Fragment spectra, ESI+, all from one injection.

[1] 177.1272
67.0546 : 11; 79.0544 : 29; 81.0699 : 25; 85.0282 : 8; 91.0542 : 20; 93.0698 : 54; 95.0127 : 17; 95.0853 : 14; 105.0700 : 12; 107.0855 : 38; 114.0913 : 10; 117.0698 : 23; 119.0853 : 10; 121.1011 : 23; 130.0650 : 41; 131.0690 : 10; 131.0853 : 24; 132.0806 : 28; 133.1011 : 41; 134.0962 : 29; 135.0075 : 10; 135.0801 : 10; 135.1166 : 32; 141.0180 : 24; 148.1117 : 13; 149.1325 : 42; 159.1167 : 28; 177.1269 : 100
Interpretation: The ion is C12H17O+. Confidence 1.00. Elutes at 3.3 min.

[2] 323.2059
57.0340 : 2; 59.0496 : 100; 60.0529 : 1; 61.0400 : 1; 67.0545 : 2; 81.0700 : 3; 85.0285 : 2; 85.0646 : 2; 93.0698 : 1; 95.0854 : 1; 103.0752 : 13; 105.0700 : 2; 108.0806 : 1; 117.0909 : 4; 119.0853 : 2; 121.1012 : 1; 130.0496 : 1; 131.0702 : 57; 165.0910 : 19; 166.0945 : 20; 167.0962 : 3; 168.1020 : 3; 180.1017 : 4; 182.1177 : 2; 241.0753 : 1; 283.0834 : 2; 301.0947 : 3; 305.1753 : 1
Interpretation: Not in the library, but it fragments like PPG (5) (CC(O)COC(C)COC(C)COC(C)COC(C)CO) offset by +13.9793 = +O -H2. (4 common, 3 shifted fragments) Likely C15H30O7, observed as [M+H]+. The formula is firmer than the structure. Elutes at 3.4 min.

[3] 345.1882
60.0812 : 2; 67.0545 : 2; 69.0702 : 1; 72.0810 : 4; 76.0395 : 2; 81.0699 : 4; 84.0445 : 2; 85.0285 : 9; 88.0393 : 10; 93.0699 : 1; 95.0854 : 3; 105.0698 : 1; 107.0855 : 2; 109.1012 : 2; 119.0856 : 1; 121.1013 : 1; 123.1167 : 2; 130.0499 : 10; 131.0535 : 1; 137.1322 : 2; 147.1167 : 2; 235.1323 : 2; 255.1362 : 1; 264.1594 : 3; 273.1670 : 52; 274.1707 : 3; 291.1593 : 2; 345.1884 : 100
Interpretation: Ion C15H30NaO7+, likely [M+Na]+ of C15H30O7; structure open. Class: Organooxygen compounds. Another ion of the same compound would help confirm this. Confidence 0.92. Elutes at 3.4 min.

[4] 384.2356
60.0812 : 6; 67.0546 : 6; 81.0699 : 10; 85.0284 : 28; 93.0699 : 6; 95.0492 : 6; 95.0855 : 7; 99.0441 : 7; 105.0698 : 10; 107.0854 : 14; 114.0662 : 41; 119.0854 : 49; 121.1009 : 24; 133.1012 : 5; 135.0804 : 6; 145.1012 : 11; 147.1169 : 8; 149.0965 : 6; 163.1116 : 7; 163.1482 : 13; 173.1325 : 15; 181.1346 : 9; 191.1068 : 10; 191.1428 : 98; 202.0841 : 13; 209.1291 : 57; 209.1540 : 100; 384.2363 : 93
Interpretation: Ion C18H35NNaO6+, likely [M+Na]+ of C18H35NO6; structure open. Another ion of the same compound would help confirm this. Confidence 0.92. Elutes at 3.4 min.

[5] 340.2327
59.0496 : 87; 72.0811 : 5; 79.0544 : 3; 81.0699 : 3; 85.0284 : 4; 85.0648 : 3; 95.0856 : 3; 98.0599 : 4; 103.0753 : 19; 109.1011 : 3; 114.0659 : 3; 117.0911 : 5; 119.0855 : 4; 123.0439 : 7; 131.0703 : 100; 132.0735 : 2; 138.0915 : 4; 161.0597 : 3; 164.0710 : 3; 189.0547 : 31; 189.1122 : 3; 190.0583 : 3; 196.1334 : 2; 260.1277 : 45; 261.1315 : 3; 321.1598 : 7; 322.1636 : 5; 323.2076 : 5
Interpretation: Fragment formulas: 131.0703 C6H11O3+, 123.0439 C7H7O2+, 103.0753 C5H11O2+, 59.0496 C3H7O+. Ion C15H34NO7+, likely [M+NH4]+ of C15H30O7; structure open. Confidence 0.96. Elutes at 3.5 min.
Structure candidates for C15H30O7 [M+NH4]+, most likely first: CC(O)COC(C)COC(C)COC(C)COC(C)C(=O)O (in silico) (0.13); other (0.87)

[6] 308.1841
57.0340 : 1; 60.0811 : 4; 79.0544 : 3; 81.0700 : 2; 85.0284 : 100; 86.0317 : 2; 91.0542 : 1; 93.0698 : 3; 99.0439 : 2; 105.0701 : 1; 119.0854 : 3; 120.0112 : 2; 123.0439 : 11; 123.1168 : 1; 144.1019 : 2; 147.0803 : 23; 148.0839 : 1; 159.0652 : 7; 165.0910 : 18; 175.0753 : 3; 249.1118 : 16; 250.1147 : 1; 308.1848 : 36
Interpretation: Main product ions: 165.0910 C10H13O2+, 147.0803 C10H11O+, 85.0284 C4H5O2+. The ion is C17H26NO4+. Confidence 1.00. Elutes at 3.5 min.

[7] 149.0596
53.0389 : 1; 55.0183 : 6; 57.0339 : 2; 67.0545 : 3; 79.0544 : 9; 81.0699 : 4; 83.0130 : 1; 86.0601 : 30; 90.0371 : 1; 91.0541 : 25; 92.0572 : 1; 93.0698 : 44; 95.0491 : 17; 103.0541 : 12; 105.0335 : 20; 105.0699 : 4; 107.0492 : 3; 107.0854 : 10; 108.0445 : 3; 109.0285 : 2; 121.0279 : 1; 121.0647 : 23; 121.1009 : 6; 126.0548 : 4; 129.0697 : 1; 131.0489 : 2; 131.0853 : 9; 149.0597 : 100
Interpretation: The ion is C9H9O2+. Confidence 0.99. Elutes at 3.5 min.

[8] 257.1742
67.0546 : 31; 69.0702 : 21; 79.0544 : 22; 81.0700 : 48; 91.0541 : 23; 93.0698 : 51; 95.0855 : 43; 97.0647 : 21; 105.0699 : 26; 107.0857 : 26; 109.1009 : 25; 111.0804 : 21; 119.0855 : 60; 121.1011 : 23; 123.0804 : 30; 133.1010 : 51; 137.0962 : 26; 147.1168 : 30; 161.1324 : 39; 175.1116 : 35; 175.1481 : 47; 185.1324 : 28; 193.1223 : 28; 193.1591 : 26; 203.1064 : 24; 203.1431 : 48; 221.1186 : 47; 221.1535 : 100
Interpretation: The ion is C14H25O4+. Confidence 1.00. Elutes at 3.6 min.

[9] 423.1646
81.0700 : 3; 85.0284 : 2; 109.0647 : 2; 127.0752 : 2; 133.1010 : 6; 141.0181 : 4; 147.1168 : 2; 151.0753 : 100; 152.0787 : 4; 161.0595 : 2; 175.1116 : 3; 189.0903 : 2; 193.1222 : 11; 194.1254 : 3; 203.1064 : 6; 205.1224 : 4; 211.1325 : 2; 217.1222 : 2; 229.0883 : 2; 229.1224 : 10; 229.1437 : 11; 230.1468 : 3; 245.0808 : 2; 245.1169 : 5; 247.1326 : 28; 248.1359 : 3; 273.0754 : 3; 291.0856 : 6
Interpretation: The ion is C21H27O9+. Confidence 0.98. Elutes at 3.6 min.

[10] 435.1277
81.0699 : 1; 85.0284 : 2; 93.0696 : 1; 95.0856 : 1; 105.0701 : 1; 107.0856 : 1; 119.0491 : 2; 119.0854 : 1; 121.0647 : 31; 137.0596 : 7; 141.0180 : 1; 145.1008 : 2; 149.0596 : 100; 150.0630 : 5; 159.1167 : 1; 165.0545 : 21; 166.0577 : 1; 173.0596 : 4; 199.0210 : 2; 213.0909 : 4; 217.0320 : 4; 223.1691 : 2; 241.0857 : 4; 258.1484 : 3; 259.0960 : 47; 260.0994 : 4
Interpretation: Ion C21H23O10+, likely [M+H]+ of C21H22O10; structure open. Confidence 0.96. Elutes at 3.6 min.
Structure candidates for C21H22O10 [M+H]+, most likely first: CC(C(=O)c1ccc(OC2OC(C(=O)O)C(O)C(O)C2O)cc1O)c1ccc(O)cc1 (0.23); other (0.77)

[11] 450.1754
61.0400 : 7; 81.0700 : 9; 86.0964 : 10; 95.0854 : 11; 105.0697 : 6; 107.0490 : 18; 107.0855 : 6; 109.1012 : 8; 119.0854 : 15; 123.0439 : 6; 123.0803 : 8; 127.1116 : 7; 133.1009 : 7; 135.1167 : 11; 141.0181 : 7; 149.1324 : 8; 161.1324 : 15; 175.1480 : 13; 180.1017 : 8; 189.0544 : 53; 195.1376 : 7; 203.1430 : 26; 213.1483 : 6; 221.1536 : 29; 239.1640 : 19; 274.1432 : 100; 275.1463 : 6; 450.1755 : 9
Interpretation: Fragment formulas: 274.1432 C16H20NO3+, 189.0544 C11H9O3+. Ion C22H28NO9+, likely [M+H]+ of C22H27NO9; structure open. Confidence 0.95. Elutes at 3.6 min.
Structure candidates for C22H27NO9 [M+H]+, most likely first: O=C(O)C1OC(Oc2cc(C=CC=CC(=O)N3CCCCC3)ccc2O)C(O)C(O)C1O (0.19); O=C(O)C1OC(Oc2ccc(C=CC=CC(=O)N3CCCCC3)cc2O)C(O)C(O)C1O (in silico) (0.07); other (0.74)

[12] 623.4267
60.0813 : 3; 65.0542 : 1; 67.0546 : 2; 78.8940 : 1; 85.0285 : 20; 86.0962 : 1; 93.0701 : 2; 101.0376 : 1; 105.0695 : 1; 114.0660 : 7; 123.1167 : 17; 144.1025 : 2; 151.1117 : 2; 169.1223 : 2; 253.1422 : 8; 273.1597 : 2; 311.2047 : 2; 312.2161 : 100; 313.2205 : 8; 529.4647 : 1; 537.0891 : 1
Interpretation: The ion is C34H59N2O8+. Confidence 0.95. Elutes at 3.6 min.

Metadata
Organism or sample type: Homo sapiens
Instrument: Q Exactive
Study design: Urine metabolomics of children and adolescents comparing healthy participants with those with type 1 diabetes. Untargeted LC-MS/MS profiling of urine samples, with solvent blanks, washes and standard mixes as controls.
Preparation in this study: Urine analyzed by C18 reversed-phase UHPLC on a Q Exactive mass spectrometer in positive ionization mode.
Clinical group: healthy
Method: C18 RP-UHPLC positive mode, Q Exactive
Material: urine
Data set: SEED Grants - - Urine
MassIVE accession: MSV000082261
